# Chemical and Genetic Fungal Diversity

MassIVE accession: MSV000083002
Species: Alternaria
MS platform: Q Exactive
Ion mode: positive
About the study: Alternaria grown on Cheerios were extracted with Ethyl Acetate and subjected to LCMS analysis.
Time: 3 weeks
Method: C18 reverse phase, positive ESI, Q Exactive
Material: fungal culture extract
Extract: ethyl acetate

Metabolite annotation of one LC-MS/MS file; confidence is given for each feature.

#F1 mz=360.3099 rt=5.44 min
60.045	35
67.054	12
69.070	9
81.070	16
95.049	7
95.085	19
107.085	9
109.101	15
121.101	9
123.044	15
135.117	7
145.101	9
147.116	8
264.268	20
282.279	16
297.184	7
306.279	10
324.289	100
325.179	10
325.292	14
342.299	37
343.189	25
The ion is C20H42NO4+. Class: Sphingolipids. Confidence 1.00.
Fragment ions: 342.299 = C20H40NO3+ (H2O lost); 324.289 = C20H38NO2+ (2 H2O lost); 306.279 = C20H36NO+ (3 H2O lost); 282.279 = C18H36NO+ (C2H6O3 lost); 264.268 = C18H34N+ (C2H8O4 lost); 147.116 = C11H15+; 145.101 = C11H13+; 135.117 = C10H15+; 123.044 = C7H7O2+; 109.101 = C8H13+; 107.085 = C8H11+; 95.085 = C7H11+; 95.049 = C6H7O+; 81.070 = C6H9+; 69.070 = C5H9+; 67.054 = C5H7+; 60.045 = C2H6NO+

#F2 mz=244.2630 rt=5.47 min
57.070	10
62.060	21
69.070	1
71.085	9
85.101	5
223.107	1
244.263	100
The ion is C15H34NO+. Confidence 1.00.
Fragment ions: 244.263 = precursor; 85.101 = C6H13+; 71.085 = C5H11+; 69.070 = C5H9+; 62.060 = C2H8NO+; 57.070 = C4H9+

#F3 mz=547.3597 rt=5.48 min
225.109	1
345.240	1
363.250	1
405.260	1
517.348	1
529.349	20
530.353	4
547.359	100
The ion is C30H52NaO7+. Class: Prenol lipids. Confidence 0.99.
Fragment ions: 547.359 = precursor; 529.349 = C30H50NaO6+ (H2O lost); 517.348 = C29H50NaO6+ (CH2O lost); 345.240 = C20H34NaO3+

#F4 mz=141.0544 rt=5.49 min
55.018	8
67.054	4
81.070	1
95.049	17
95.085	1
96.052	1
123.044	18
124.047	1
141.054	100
The ion is C7H9O3+. Confidence 1.00.
Fragment ions: 141.054 = precursor; 123.044 = C7H7O2+ (H2O lost); 95.049 = C6H7O+ (CH2O2 lost); 67.054 = C5H7+ (C2H2O3 lost); 55.018 = C3H3O+ (C4H6O2 lost)

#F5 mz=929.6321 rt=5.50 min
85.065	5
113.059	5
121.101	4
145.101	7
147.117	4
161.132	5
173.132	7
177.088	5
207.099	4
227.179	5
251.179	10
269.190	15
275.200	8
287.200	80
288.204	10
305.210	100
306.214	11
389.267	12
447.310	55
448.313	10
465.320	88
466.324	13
The ion is C54H89O12+. Class: Steroids and steroid derivatives. Confidence 0.95.
Fragment ions: 465.320 = C27H45O6+; 447.310 = C27H43O5+; 389.267 = C24H37O4+; 305.210 = C19H29O3+; 287.200 = C19H27O2+; 275.200 = C18H27O2+; 269.190 = C19H25O+; 251.179 = C19H23+; 227.179 = C17H23+; 173.132 = C13H17+; 161.132 = C12H17+; 147.117 = C11H15+; 145.101 = C11H13+; 113.059 = C6H9O2+; 85.065 = C5H9O+

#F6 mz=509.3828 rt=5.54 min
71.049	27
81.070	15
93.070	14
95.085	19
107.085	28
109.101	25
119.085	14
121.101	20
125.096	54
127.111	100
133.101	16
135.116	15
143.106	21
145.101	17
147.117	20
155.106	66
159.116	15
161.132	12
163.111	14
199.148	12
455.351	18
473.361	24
Ion C30H53O6+, likely [M+H]+ of C30H52O6; structure open. Class: Prenol lipids. Confidence 0.85.
Fragment ions: 473.361 = C30H49O4+ (2 H2O lost); 455.351 = C30H47O3+ (3 H2O lost); 199.148 = C15H19+; 163.111 = C11H15O+; 161.132 = C12H17+; 159.116 = C12H15+; 155.106 = C9H15O2+; 147.117 = C11H15+; 145.101 = C11H13+; 143.106 = C8H15O2+; 135.116 = C10H15+; 133.101 = C10H13+; 127.111 = C8H15O+; 125.096 = C8H13O+; 119.085 = C9H11+; 109.101 = C8H13+; 107.085 = C8H11+; 95.085 = C7H11+; 93.070 = C7H9+; 81.070 = C6H9+; 71.049 = C4H7O+

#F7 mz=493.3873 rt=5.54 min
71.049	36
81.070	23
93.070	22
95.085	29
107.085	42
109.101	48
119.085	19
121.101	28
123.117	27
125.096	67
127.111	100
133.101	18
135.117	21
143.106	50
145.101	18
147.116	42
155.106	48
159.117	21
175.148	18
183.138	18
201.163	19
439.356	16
Ion C30H53O5+, likely [M+H]+ of C30H52O5; structure open. Class: Prenol lipids. Confidence 0.73.
Fragment ions: 439.356 = C30H47O2+ (3 H2O lost); 201.163 = C15H21+; 183.138 = C11H19O2+; 175.148 = C13H19+; 159.117 = C12H15+; 155.106 = C9H15O2+; 147.116 = C11H15+; 145.101 = C11H13+; 143.106 = C8H15O2+; 135.117 = C10H15+; 133.101 = C10H13+; 127.111 = C8H15O+; 125.096 = C8H13O+; 123.117 = C9H15+; 119.085 = C9H11+; 109.101 = C8H13+; 107.085 = C8H11+; 95.085 = C7H11+; 93.070 = C7H9+; 81.070 = C6H9+; 71.049 = C4H7O+

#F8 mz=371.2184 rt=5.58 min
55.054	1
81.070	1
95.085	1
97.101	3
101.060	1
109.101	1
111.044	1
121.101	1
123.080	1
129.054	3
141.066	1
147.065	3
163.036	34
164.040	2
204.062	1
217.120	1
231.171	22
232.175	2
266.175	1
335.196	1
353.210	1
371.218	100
Ion C21H32NaO4+, likely [M+Na]+ of C21H32O4; structure open. Confidence 0.93.
Fragment ions: 371.218 = precursor; 231.171 = C14H24NaO+; 163.036 = C7H8NaO3+; 147.065 = C6H11O4+; 129.054 = C6H9O3+; 101.060 = C5H9O2+; 97.101 = C7H13+; 95.085 = C7H11+

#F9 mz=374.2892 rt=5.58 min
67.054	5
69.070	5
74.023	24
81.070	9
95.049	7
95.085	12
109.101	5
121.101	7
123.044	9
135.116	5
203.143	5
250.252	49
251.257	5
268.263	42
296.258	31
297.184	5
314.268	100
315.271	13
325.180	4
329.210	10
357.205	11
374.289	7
Ion C20H40NO5+, likely [M+H]+ of C20H39NO5; structure open. Class: Carboxylic acids and derivatives. Confidence 0.95.
Fragment ions: 374.289 = precursor; 314.268 = C18H36NO3+ (C2H4O2 lost); 296.258 = C18H34NO2+ (C2H6O3 lost); 268.263 = C17H34NO+; 250.252 = C17H32N+; 203.143 = C14H19O+; 135.116 = C10H15+; 123.044 = C7H7O2+; 109.101 = C8H13+; 95.085 = C7H11+; 95.049 = C6H7O+; 81.070 = C6H9+; 74.023 = C2H4NO2+; 69.070 = C5H9+; 67.054 = C5H7+
Chance of each structure for C20H39NO5 [M+H]+: 12% CCCCCCCCCCCCCC(CC(O)C(N)C(=O)O)OC(C)=O (in silico); 88% something else

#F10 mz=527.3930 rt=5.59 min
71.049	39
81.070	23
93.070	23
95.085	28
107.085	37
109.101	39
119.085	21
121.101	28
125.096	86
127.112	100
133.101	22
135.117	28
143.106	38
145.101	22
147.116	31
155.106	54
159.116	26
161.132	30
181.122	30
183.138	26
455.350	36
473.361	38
Ion C30H55O7+, likely [M+H]+ of C30H54O7; structure open. Class: Prenol lipids. Confidence 0.93.
Fragment ions: 473.361 = C30H49O4+ (3 H2O lost); 455.350 = C30H47O3+ (H8O4 lost); 183.138 = C11H19O2+; 181.122 = C11H17O2+; 161.132 = C12H17+; 159.116 = C12H15+; 155.106 = C9H15O2+; 147.116 = C11H15+; 145.101 = C11H13+; 143.106 = C8H15O2+; 135.117 = C10H15+; 133.101 = C10H13+; 127.112 = C8H15O+; 125.096 = C8H13O+; 119.085 = C9H11+; 109.101 = C8H13+; 107.085 = C8H11+; 95.085 = C7H11+; 93.070 = C7H9+; 81.070 = C6H9+; 71.049 = C4H7O+

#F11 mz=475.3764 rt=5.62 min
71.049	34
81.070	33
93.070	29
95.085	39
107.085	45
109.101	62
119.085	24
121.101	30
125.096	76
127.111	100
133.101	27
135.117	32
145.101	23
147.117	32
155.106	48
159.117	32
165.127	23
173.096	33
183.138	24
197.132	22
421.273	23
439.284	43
The ion is C30H51O4+. Class: Prenol lipids. Confidence 1.00.
Fragment ions: 197.132 = C15H17+; 183.138 = C11H19O2+; 173.096 = C12H13O+; 165.127 = C11H17O+; 159.117 = C12H15+; 155.106 = C9H15O2+; 147.117 = C11H15+; 145.101 = C11H13+; 135.117 = C10H15+; 133.101 = C10H13+; 127.111 = C8H15O+; 125.096 = C8H13O+; 119.085 = C9H11+; 109.101 = C8H13+; 107.085 = C8H11+; 95.085 = C7H11+; 93.070 = C7H9+; 81.070 = C6H9+; 71.049 = C4H7O+

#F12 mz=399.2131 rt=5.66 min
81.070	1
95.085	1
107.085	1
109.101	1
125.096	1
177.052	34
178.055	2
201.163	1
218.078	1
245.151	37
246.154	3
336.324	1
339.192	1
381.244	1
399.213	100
Ion C22H32NaO5+, likely [M+Na]+ of C22H32O5; structure open. Confidence 0.98.
Fragment ions: 399.213 = precursor; 245.151 = C14H22NaO2+; 177.052 = C8H10NaO3+

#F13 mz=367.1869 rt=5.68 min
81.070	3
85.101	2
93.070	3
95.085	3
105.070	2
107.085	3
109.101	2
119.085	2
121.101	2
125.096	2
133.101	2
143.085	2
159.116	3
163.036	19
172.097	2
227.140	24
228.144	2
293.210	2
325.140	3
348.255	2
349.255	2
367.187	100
Ion C21H28NaO4+, likely [M+Na]+ of C21H28O4; structure open. Confidence 0.92.
Fragment ions: 367.187 = precursor; 325.140 = C18H22NaO4+ (C3H6 lost); 227.140 = C14H20NaO+; 163.036 = C7H8NaO3+; 159.116 = C12H15+; 143.085 = C11H11+; 133.101 = C10H13+; 125.096 = C8H13O+; 119.085 = C9H11+; 109.101 = C8H13+; 107.085 = C8H11+; 105.070 = C8H9+; 95.085 = C7H11+; 93.070 = C7H9+; 85.101 = C6H13+; 81.070 = C6H9+

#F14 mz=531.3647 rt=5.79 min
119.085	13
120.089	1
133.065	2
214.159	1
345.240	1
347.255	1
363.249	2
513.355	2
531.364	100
Ion C30H52NaO6+, likely [M+Na]+ of C30H52O6; structure open. Confidence 0.92.
Fragment ions: 531.364 = precursor; 513.355 = C30H50NaO5+ (H2O lost); 363.249 = C20H36NaO4+; 347.255 = C20H36NaO3+; 345.240 = C20H34NaO3+; 133.065 = C9H9O+; 119.085 = C9H11+

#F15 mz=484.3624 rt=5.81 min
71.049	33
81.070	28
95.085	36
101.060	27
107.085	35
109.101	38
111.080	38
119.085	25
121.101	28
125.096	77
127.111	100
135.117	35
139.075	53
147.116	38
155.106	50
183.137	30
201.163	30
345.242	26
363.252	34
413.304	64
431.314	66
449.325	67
Ion C27H50NO6+, likely [M+NH4]+ of C27H46O6; structure open. Confidence 0.99.
Fragment ions: 449.325 = C27H45O5+ (H2O + NH3 lost); 431.314 = C27H43O4+ (2 H2O + NH3 lost); 413.304 = C27H41O3+ (H9NO3 lost); 201.163 = C15H21+; 183.137 = C11H19O2+; 155.106 = C9H15O2+; 147.116 = C11H15+; 139.075 = C8H11O2+; 135.117 = C10H15+; 127.111 = C8H15O+; 125.096 = C8H13O+; 119.085 = C9H11+; 111.080 = C7H11O+; 109.101 = C8H13+; 107.085 = C8H11+; 101.060 = C5H9O2+; 95.085 = C7H11+; 81.070 = C6H9+; 71.049 = C4H7O+

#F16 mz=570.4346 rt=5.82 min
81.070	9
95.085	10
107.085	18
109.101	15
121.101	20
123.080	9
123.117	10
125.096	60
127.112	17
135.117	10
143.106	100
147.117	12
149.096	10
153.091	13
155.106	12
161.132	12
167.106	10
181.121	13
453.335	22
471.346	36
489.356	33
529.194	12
Ion C32H60NO7+, likely [M+NH4]+ of C32H56O7; structure open. Class: Prenol lipids. Confidence 0.95.
Fragment ions: 489.356 = C30H49O5+ (C2H11NO2 lost); 471.346 = C30H47O4+ (C2H13NO3 lost); 453.335 = C30H45O3+; 181.121 = C11H17O2+; 167.106 = C10H15O2+; 161.132 = C12H17+; 155.106 = C9H15O2+; 153.091 = C9H13O2+; 149.096 = C10H13O+; 147.117 = C11H15+; 143.106 = C8H15O2+; 135.117 = C10H15+; 127.112 = C8H15O+; 125.096 = C8H13O+; 123.117 = C9H15+; 123.080 = C8H11O+; 109.101 = C8H13+; 107.085 = C8H11+; 95.085 = C7H11+; 81.070 = C6H9+

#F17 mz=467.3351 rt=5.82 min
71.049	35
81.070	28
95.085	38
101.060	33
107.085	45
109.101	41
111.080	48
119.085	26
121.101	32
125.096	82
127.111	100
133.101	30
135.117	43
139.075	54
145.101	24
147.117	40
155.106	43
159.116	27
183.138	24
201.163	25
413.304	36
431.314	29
Ion C27H47O6+, likely [M+H]+ of C27H46O6; structure open. Confidence 0.82.
Fragment ions: 431.314 = C27H43O4+ (2 H2O lost); 413.304 = C27H41O3+ (3 H2O lost); 201.163 = C15H21+; 183.138 = C11H19O2+; 159.116 = C12H15+; 155.106 = C9H15O2+; 147.117 = C11H15+; 145.101 = C11H13+; 139.075 = C8H11O2+; 135.117 = C10H15+; 133.101 = C10H13+; 127.111 = C8H15O+; 125.096 = C8H13O+; 119.085 = C9H11+; 111.080 = C7H11O+; 109.101 = C8H13+; 107.085 = C8H11+; 101.060 = C5H9O2+; 95.085 = C7H11+; 81.070 = C6H9+; 71.049 = C4H7O+

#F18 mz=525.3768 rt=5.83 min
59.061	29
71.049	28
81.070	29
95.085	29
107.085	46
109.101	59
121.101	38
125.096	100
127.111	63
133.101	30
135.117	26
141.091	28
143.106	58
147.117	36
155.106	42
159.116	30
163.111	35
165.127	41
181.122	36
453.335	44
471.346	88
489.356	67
Ion C30H53O7+, likely [M+H]+ of C30H52O7; structure open. Class: Prenol lipids. Confidence 0.95.
Fragment ions: 489.356 = C30H49O5+ (2 H2O lost); 471.346 = C30H47O4+ (3 H2O lost); 453.335 = C30H45O3+ (H8O4 lost); 181.122 = C11H17O2+; 165.127 = C11H17O+; 163.111 = C11H15O+; 159.116 = C12H15+; 155.106 = C9H15O2+; 147.117 = C11H15+; 143.106 = C8H15O2+; 141.091 = C8H13O2+; 135.117 = C10H15+; 133.101 = C10H13+; 127.111 = C8H15O+; 125.096 = C8H13O+; 109.101 = C8H13+; 107.085 = C8H11+; 95.085 = C7H11+; 81.070 = C6H9+; 71.049 = C4H7O+
Chance of each structure for C30H52O7 [M+H]+: 8% Pseudodehydrothyrsiferol, C=C(CCC(O)C1(C)CCC(C(C)(C)O)O1)C1CCC2OC(C3(C)CCC(C(C)(C)O)O3)CCC2(C)O1; 3% CC(CO)C1CCC(C)(C2CCC(C)(C3CCC(C4(C)CCC(C5(C)CCC(C(C)(C)O)O5)O4)O3)O2)O1; 89% something else

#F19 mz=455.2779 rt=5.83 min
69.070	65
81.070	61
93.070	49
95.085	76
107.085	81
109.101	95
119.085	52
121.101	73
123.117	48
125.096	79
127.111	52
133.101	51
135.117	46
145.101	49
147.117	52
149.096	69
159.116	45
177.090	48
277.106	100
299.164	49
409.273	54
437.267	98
The ion is C28H39O5+. Confidence 0.99.
Fragment ions: 437.267 = C28H37O4+ (H2O lost); 409.273 = C27H37O3+ (CH2O2 lost); 299.164 = C19H23O3+; 277.106 = C15H17O5+; 177.090 = C11H13O2+; 159.116 = C12H15+; 149.096 = C10H13O+; 147.117 = C11H15+; 145.101 = C11H13+; 135.117 = C10H15+; 133.101 = C10H13+; 127.111 = C8H15O+; 125.096 = C8H13O+; 123.117 = C9H15+; 119.085 = C9H11+; 109.101 = C8H13+; 107.085 = C8H11+; 95.085 = C7H11+; 93.070 = C7H9+; 81.070 = C6H9+; 69.070 = C5H9+

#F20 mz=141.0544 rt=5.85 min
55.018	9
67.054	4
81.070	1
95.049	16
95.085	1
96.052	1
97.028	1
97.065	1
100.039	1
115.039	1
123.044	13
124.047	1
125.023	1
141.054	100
The ion is C7H9O3+. Confidence 1.00.
Fragment ions: 141.054 = precursor; 125.023 = C6H5O3+ (CH4 lost); 123.044 = C7H7O2+ (H2O lost); 97.028 = C5H5O2+ (C2H4O lost); 95.049 = C6H7O+ (CH2O2 lost); 67.054 = C5H7+ (C2H2O3 lost); 55.018 = C3H3O+ (C4H6O2 lost)

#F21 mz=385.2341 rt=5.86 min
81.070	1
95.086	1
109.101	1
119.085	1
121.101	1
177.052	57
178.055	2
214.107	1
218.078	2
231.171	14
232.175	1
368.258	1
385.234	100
Ion C22H34NaO4+, likely [M+Na]+ of C22H34O4; structure open. Class: Prenol lipids. Confidence 0.97.
Fragment ions: 385.234 = precursor; 231.171 = C14H24NaO+; 177.052 = C8H10NaO3+
Chance of each structure for C22H34O4 [M+Na]+: 7% Bicycloalternarene 5, COC1CCC(=O)C(CC2C(C(C)=CCC=C(C)C)CCC2(C)O)=C1O; 5% Tricycloalternarene 11b, COC1CCC2=C(CC3C(C(C)CCCC(C)CO)=CCC3(C)O2)C1=O; 3% Tricycloalternarene 11a, COC1CCC(=O)C2=C1OC1(C)CC=C(C(C)CCCC(C)CO)C1C2; 85% something else

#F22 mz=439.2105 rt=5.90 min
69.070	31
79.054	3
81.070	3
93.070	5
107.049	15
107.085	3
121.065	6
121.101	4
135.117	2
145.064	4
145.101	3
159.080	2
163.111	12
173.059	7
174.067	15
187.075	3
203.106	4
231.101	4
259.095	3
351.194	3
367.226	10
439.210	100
The ion is C26H31O6+. Confidence 0.97.
Fragment ions: 439.210 = precursor; 367.226 = C24H31O3+ (C2O3 lost); 351.194 = C23H27O3+ (C3H4O3 lost); 259.095 = C15H15O4+; 231.101 = C14H15O3+; 203.106 = C13H15O2+; 187.075 = C12H11O2+; 174.067 = C11H10O2+•; 173.059 = C11H9O2+; 163.111 = C11H15O+; 159.080 = C11H11O+; 145.101 = C11H13+; 145.064 = C10H9O+; 135.117 = C10H15+; 121.065 = C8H9O+; 107.085 = C8H11+; 107.049 = C7H7O+; 93.070 = C7H9+; 81.070 = C6H9+; 79.054 = C6H7+; 69.070 = C5H9+

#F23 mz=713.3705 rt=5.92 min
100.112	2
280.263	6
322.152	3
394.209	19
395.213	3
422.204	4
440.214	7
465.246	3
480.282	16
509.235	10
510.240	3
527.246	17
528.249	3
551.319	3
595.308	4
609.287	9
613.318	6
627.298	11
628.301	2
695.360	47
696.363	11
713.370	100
Ion C35H54N4NaO10+, likely [M+Na]+ of C35H54N4O10; structure open. Class: Peptidomimetics. Another ion of the same compound would help confirm this. Confidence 0.90.
Fragment ions: 713.370 = precursor; 695.360 = C35H52N4NaO9+ (H2O lost); 627.298 = C30H44N4NaO9+ (C5H10O lost); 613.318 = C30H46N4NaO8+; 609.287 = C30H42N4NaO8+; 595.308 = C30H44N4NaO7+; 551.319 = C29H44N4NaO5+; 527.246 = C25H36N4NaO7+; 480.282 = C26H39N3NaO4+; 440.214 = C22H31N3NaO5+; 422.204 = C22H29N3NaO4+; 394.209 = C21H29N3NaO3+; 322.152 = C17H21N3NaO2+; 280.263 = C18H34NO+; 100.112 = C6H14N+

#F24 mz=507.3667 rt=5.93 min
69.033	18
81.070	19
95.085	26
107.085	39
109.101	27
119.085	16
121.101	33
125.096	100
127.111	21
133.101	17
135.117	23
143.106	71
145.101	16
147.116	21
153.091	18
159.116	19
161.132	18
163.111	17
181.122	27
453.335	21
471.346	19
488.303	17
Ion C30H51O6+, likely [M+H]+ of C30H50O6; structure open. Confidence 0.76.
Fragment ions: 471.346 = C30H47O4+ (2 H2O lost); 453.335 = C30H45O3+ (3 H2O lost); 181.122 = C11H17O2+; 163.111 = C11H15O+; 161.132 = C12H17+; 159.116 = C12H15+; 153.091 = C9H13O2+; 147.116 = C11H15+; 145.101 = C11H13+; 143.106 = C8H15O2+; 135.117 = C10H15+; 133.101 = C10H13+; 127.111 = C8H15O+; 125.096 = C8H13O+; 119.085 = C9H11+; 109.101 = C8H13+; 107.085 = C8H11+; 95.085 = C7H11+; 81.070 = C6H9+; 69.033 = C4H5O+

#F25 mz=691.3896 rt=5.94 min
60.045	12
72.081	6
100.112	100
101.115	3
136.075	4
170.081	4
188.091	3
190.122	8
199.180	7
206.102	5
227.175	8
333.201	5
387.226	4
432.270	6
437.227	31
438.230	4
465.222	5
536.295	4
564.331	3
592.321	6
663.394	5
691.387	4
Ion C35H55N4O10+, likely [M+H]+ of C35H54N4O10; structure open. Class: Peptidomimetics. Confidence 0.98.
Fragment ions: 691.387 = precursor; 663.394 = C34H55N4O9+ (CO lost); 592.321 = C30H46N3O9+ (C5H9NO lost); 536.295 = C27H42N3O8+; 465.222 = C23H33N2O8+; 437.227 = C22H33N2O7+; 432.270 = C20H38N3O7+; 333.201 = C15H29N2O6+; 227.175 = C12H23N2O2+; 206.102 = C8H16NO5+; 199.180 = C11H23N2O+; 190.122 = C12H16NO+; 100.112 = C6H14N+; 72.081 = C4H10N+; 60.045 = C2H6NO+
